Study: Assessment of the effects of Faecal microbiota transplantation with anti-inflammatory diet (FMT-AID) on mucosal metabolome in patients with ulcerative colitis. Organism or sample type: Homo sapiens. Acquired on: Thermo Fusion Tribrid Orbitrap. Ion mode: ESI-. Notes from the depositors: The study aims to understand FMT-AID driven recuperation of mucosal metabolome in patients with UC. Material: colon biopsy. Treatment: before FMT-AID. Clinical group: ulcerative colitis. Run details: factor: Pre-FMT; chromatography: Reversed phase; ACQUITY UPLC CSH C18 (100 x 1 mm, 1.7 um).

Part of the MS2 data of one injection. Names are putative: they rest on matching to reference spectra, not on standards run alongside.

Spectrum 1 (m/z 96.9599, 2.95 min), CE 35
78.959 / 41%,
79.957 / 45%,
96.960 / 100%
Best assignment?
Not annotated.

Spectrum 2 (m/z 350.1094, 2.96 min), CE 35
71.050 / 2%,
87.008 / 100% (C3H3O3-),
98.061 / 13% (C5H8NO-),
100.040 / 3%,
150.042 / 2%,
170.046 / 10% (C7H8NO4-)
Which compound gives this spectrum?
Likely formula C13H21NO10 ([M-H]-, ion C13H20NO10-). Estimated probability 0.96.
Ranked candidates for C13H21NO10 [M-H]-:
0.47 N-Acetyl-9-O-acetylneuraminic acid, CC(=O)NC1C(O)CC(O)(C(=O)O)OC1C(O)C(O)COC(C)=O
0.10 7-O-Acetyl-N-acetylneuraminic acid, CC(=O)NC1C(O)CC(O)(C(=O)O)OC1C(OC(C)=O)C(O)CO
0.05 CC(=O)NC(C(O)CC(=O)C(=O)O)C(O)C(O)C(O)COC(C)=O
0.04 CC(=O)NC1C(O)CC(O)(C(=O)O)OC1C(O)C(CO)OC(C)=O
0.03 CC(=O)NC1C(OC(C)=O)CC(O)(C(=O)O)OC1C(O)C(O)CO
0.31 something else

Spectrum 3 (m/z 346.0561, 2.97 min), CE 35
63.062 / 4%,
78.959 / 100% (O3P-),
96.969 / 22% (H2O4P-),
97.106 / 5%,
134.047 / 38% (C5H4N5-),
211.001 / 55% (C5H8O7P-),
244.729 / 4%,
318.154 / 5%,
346.056 / 11% (C10H13N5O7P- (precursor))
Which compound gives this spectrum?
Ion formula C10H13N5O7P-; adduct and structure open. Likely class: Purine nucleotides. Estimated probability 1.00.

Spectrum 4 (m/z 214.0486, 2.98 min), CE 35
55.031 / 5%,
78.959 / 100% (O3P-),
84.953 / 4%,
140.012 / 29% (C2H7NO4P-),
146.137 / 4%,
152.996 / 13% (C3H6O5P-),
200.846 / 4%,
214.049 / 25% (C5H13NO6P- (precursor))
Identity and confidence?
Ion formula C5H13NO6P-; adduct and structure open. Likely class: Glycerophospholipids. Estimated probability 1.00.

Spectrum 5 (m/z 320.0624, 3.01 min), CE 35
86.024 / 6% (C3H4NO2-),
110.024 / 100% (C5H4NO2-),
111.008 / 12% (C5H3O3-),
116.928 / 2%,
128.035 / 23% (C5H6NO3-),
146.046 / 3%,
172.061 / 3%,
174.956 / 2%,
196.062 / 3%,
240.051 / 21% (C10H10NO6-)
Annotation?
Likely formula C11H15NO10 ([M-H]-, ion C11H14NO10-). Likely class: Carboxylic acids and derivatives. Estimated probability 1.00.
Ranked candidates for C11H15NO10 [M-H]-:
0.47 O=C(O)CCC(NC(=O)CC(O)(CC(=O)O)C(=O)O)C(=O)O
0.30 O=C(O)CCC(NC(=O)C(O)(CC(=O)O)CC(=O)O)C(=O)O
0.23 something else

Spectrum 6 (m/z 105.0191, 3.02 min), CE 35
59.014 / 47% (C2H3O2-),
68.931 / 12%,
71.058 / 11%,
75.008 / 51% (C2H3O3-),
96.076 / 12%,
105.019 / 100% (C3H5O4- (precursor))
What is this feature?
Ion formula C3H5O4-; adduct and structure open. Estimated probability 0.92.

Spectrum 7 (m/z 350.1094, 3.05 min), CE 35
87.008 / 100% (C3H3O3-),
98.061 / 15% (C5H8NO-),
150.042 / 4%,
170.046 / 9% (C7H8NO4-),
282.085 / 4%
Best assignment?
Likely formula C13H21NO10 ([M-H]-, ion C13H20NO10-). Likely class: Organooxygen compounds. Estimated probability 0.96.
Ranked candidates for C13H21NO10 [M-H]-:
0.47 N-Acetyl-9-O-acetylneuraminic acid, CC(=O)NC1C(O)CC(O)(C(=O)O)OC1C(O)C(O)COC(C)=O
0.10 7-O-Acetyl-N-acetylneuraminic acid, CC(=O)NC1C(O)CC(O)(C(=O)O)OC1C(OC(C)=O)C(O)CO
0.05 CC(=O)NC(C(O)CC(=O)C(=O)O)C(O)C(O)C(O)COC(C)=O
0.04 CC(=O)NC1C(O)CC(O)(C(=O)O)OC1C(O)C(CO)OC(C)=O
0.03 CC(=O)NC1C(OC(C)=O)CC(O)(C(=O)O)OC1C(O)C(O)CO
0.31 something else

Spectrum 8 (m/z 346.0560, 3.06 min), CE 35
78.959 / 100% (O3P-),
92.053 / 4%,
92.093 / 3%,
96.969 / 21% (H2O4P-),
100.109 / 4%,
134.047 / 34% (C5H4N5-),
211.001 / 60% (C5H8O7P-),
225.241 / 4%,
257.833 / 4%,
264.226 / 4%,
346.055 / 11% (C10H13N5O7P- (precursor))
Identity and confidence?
Ion formula C10H13N5O7P-; adduct and structure open. Estimated probability 1.00.

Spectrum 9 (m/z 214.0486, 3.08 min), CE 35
78.959 / 100% (O3P-),
103.129 / 6%,
120.099 / 4%,
140.011 / 37% (C2H7NO4P-),
142.143 / 4%,
189.065 / 4%,
214.048 / 20% (C5H13NO6P- (precursor))
Annotation?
Ion formula C5H13NO6P-; adduct and structure open. Estimated probability 0.95.

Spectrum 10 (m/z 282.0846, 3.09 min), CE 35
78.959 / 12%,
108.020 / 11% (C4H2N3O-),
133.015 / 28%,
150.042 / 100% (C5H4N5O-),
264.059 / 6%,
282.084 / 13% (C10H12N5O5- (precursor))
What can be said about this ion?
Likely formula C10H13N5O5 ([M-H]-, ion C10H12N5O5-). Estimated probability 0.90.

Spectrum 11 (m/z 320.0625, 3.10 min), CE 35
86.024 / 8% (C3H4NO2-),
110.024 / 100% (C5H4NO2-),
111.008 / 10% (C5H3O3-),
128.035 / 28% (C5H6NO3-),
146.046 / 2%,
172.061 / 2%,
196.061 / 3%,
216.051 / 2%,
240.051 / 20% (C10H10NO6-),
284.041 / 2%
Which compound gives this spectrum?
Likely formula C11H15NO10 ([M-H]-, ion C11H14NO10-). Likely class: Carboxylic acids and derivatives. Estimated probability 1.00.
Ranked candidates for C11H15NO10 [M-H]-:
0.47 O=C(O)CCC(NC(=O)CC(O)(CC(=O)O)C(=O)O)C(=O)O
0.30 O=C(O)CCC(NC(=O)C(O)(CC(=O)O)CC(=O)O)C(=O)O
0.23 something else

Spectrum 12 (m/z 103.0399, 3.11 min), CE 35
57.034 / 61% (C3H5O-),
59.014 / 96% (C2H3O2-),
103.040 / 100% (C4H7O3- (precursor))
Best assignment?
Ion formula C4H7O3-; adduct and structure open. Estimated probability 1.00.

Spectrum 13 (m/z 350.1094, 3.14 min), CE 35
87.008 / 100% (C3H3O3-),
98.061 / 14% (C5H8NO-),
100.040 / 2%,
133.015 / 2%,
150.042 / 9%,
170.046 / 11% (C7H8NO4-),
282.084 / 4%
What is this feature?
Likely formula C13H21NO10 ([M-H]-, ion C13H20NO10-). Estimated probability 0.97.
Ranked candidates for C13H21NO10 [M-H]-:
0.47 N-Acetyl-9-O-acetylneuraminic acid, CC(=O)NC1C(O)CC(O)(C(=O)O)OC1C(O)C(O)COC(C)=O
0.10 7-O-Acetyl-N-acetylneuraminic acid, CC(=O)NC1C(O)CC(O)(C(=O)O)OC1C(OC(C)=O)C(O)CO
0.05 CC(=O)NC(C(O)CC(=O)C(=O)O)C(O)C(O)C(O)COC(C)=O
0.04 CC(=O)NC1C(O)CC(O)(C(=O)O)OC1C(O)C(CO)OC(C)=O
0.03 CC(=O)NC1C(OC(C)=O)CC(O)(C(=O)O)OC1C(O)C(O)CO
0.31 something else

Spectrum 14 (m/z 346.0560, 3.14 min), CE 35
78.959 / 100% (O3P-),
96.969 / 16% (H2O4P-),
108.039 / 4%,
134.047 / 30% (C5H4N5-),
142.031 / 4%,
196.099 / 4%,
210.880 / 3%,
211.001 / 58% (C5H8O7P-),
341.344 / 3%,
346.056 / 12% (C10H13N5O7P- (precursor))
Identity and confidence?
Ion formula C10H13N5O7P-; adduct and structure open. Likely class: Purine nucleotides. Estimated probability 1.00.

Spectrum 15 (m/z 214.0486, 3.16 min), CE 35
53.957 / 4%,
76.916 / 4%,
78.959 / 100% (O3P-),
85.896 / 5%,
116.928 / 5%,
117.986 / 4%,
129.005 / 4%,
140.012 / 32% (C2H7NO4P-),
152.996 / 13% (C3H6O5P-),
177.903 / 4%,
214.048 / 21% (C5H13NO6P- (precursor))
Identity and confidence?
Ion formula C5H13NO6P-; adduct and structure open. Likely class: Glycerophospholipids. Estimated probability 1.00.

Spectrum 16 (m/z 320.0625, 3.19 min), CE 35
86.024 / 7% (C3H4NO2-),
110.024 / 100% (C5H4NO2-),
111.009 / 10% (C5H3O3-),
128.035 / 24% (C5H6NO3-),
146.046 / 3%,
172.061 / 3%,
196.061 / 2%,
240.051 / 19% (C10H10NO6-)
What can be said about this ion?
Likely formula C11H15NO10 ([M-H]-, ion C11H14NO10-). Likely class: Carboxylic acids and derivatives. Estimated probability 1.00.
Ranked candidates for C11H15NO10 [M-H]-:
0.47 O=C(O)CCC(NC(=O)CC(O)(CC(=O)O)C(=O)O)C(=O)O
0.30 O=C(O)CCC(NC(=O)C(O)(CC(=O)O)CC(=O)O)C(=O)O
0.23 something else

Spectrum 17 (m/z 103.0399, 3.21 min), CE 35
57.034 / 100% (C3H5O-),
59.014 / 62% (C2H3O2-),
70.084 / 35%,
71.074 / 31%,
94.981 / 31%,
103.040 / 59% (C4H7O3- (precursor))
Identity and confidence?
Ion formula C4H7O3-; adduct and structure open. Estimated probability 0.97.

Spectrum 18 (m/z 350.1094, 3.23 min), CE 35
73.029 / 2%,
87.008 / 100% (C3H3O3-),
98.061 / 14% (C5H8NO-),
100.040 / 4%,
133.015 / 2%,
150.042 / 9%,
170.045 / 8% (C7H8NO4-),
282.085 / 6%
Annotation?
Likely formula C13H21NO10 ([M-H]-, ion C13H20NO10-). Likely class: Organooxygen compounds. Estimated probability 0.97.
Ranked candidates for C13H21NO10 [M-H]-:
0.47 N-Acetyl-9-O-acetylneuraminic acid, CC(=O)NC1C(O)CC(O)(C(=O)O)OC1C(O)C(O)COC(C)=O
0.10 7-O-Acetyl-N-acetylneuraminic acid, CC(=O)NC1C(O)CC(O)(C(=O)O)OC1C(OC(C)=O)C(O)CO
0.05 CC(=O)NC(C(O)CC(=O)C(=O)O)C(O)C(O)C(O)COC(C)=O
0.04 CC(=O)NC1C(O)CC(O)(C(=O)O)OC1C(O)C(CO)OC(C)=O
0.03 CC(=O)NC1C(OC(C)=O)CC(O)(C(=O)O)OC1C(O)C(O)CO
0.31 something else

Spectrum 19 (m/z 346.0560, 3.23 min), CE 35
53.927 / 3%,
78.959 / 100% (O3P-),
82.001 / 3%,
96.969 / 16% (H2O4P-),
111.856 / 3%,
133.954 / 3%,
134.047 / 30% (C5H4N5-),
165.045 / 4%,
171.961 / 3%,
175.035 / 3%,
211.001 / 61% (C5H8O7P-),
245.021 / 3%,
346.056 / 8% (C10H13N5O7P- (precursor))
What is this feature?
Ion formula C10H13N5O7P-; adduct and structure open. Likely class: Purine nucleotides. Estimated probability 1.00.

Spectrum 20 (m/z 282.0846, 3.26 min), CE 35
107.036 / 6% (C4H3N4-),
108.020 / 10% (C4H2N3O-),
126.030 / 6% (C4H4N3O2-),
133.015 / 33%,
150.042 / 100% (C5H4N5O- from *n1cnc2c(O)nc(=N)[nH]c21),
153.943 / 3%,
171.163 / 3%,
189.204 / 2%,
214.048 / 5%,
282.084 / 10% (C10H12N5O5- (precursor))
Best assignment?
[M-H]-, C10H13N5O5, N=c1nc(O)c2ncn(C3OC(CO)C(O)C3O)c2[nH]1, Guanosine [level 2]. Belongs to Purine nucleosides.

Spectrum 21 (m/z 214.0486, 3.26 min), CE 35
60.070 / 5%,
78.959 / 100% (O3P-),
102.888 / 4%,
124.032 / 5%,
140.012 / 38% (C2H7NO4P-),
152.995 / 11% (C3H6O5P-),
204.808 / 5%,
214.049 / 19% (C5H13NO6P- (precursor))
Best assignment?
Ion formula C5H13NO6P-; adduct and structure open. Estimated probability 1.00.

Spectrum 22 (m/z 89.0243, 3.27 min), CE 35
71.014 / 3% (C3H3O2-),
87.008 / 1%,
89.024 / 100% (C3H5O3- (precursor))
Which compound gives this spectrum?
Likely formula C3H6O3 ([M-H]-, ion C3H5O3-). Estimated probability 0.97.
Ranked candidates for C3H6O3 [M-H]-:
0.49 Lactic acid, CC(O)C(=O)O
0.08 Dihydroxyacetone, O=C(CO)CO
0.43 something else

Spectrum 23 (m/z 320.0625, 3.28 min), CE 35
86.024 / 6% (C3H4NO2-),
110.024 / 100% (C5H4NO2-),
111.008 / 9% (C5H3O3-),
128.035 / 24% (C5H6NO3-),
172.061 / 3%,
196.061 / 3%,
240.051 / 19% (C10H10NO6-),
284.041 / 2%
Identity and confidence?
Likely formula C11H15NO10 ([M-H]-, ion C11H14NO10-). Likely class: Carboxylic acids and derivatives. Estimated probability 1.00.
Ranked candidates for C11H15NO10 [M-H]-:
0.47 O=C(O)CCC(NC(=O)CC(O)(CC(=O)O)C(=O)O)C(=O)O
0.30 O=C(O)CCC(NC(=O)C(O)(CC(=O)O)CC(=O)O)C(=O)O
0.23 something else

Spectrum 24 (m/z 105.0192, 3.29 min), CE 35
59.013 / 25% (C2H3O2-),
67.965 / 17%,
75.009 / 51% (C2H3O3-),
82.096 / 20%,
105.019 / 100% (C3H5O4- (precursor))
What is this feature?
Ion formula C3H5O4-; adduct and structure open. Estimated probability 0.92.

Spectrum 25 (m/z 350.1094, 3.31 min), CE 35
87.008 / 100% (C3H3O3-),
98.061 / 14% (C5H8NO-),
133.015 / 2%,
150.042 / 12%,
170.046 / 10% (C7H8NO4-),
282.084 / 7%
What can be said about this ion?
Likely formula C13H21NO10 ([M-H]-, ion C13H20NO10-). Estimated probability 0.97.
Ranked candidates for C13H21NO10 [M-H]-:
0.47 N-Acetyl-9-O-acetylneuraminic acid, CC(=O)NC1C(O)CC(O)(C(=O)O)OC1C(O)C(O)COC(C)=O
0.10 7-O-Acetyl-N-acetylneuraminic acid, CC(=O)NC1C(O)CC(O)(C(=O)O)OC1C(OC(C)=O)C(O)CO
0.05 CC(=O)NC(C(O)CC(=O)C(=O)O)C(O)C(O)C(O)COC(C)=O
0.04 CC(=O)NC1C(O)CC(O)(C(=O)O)OC1C(O)C(CO)OC(C)=O
0.03 CC(=O)NC1C(OC(C)=O)CC(O)(C(=O)O)OC1C(O)C(O)CO
0.31 something else
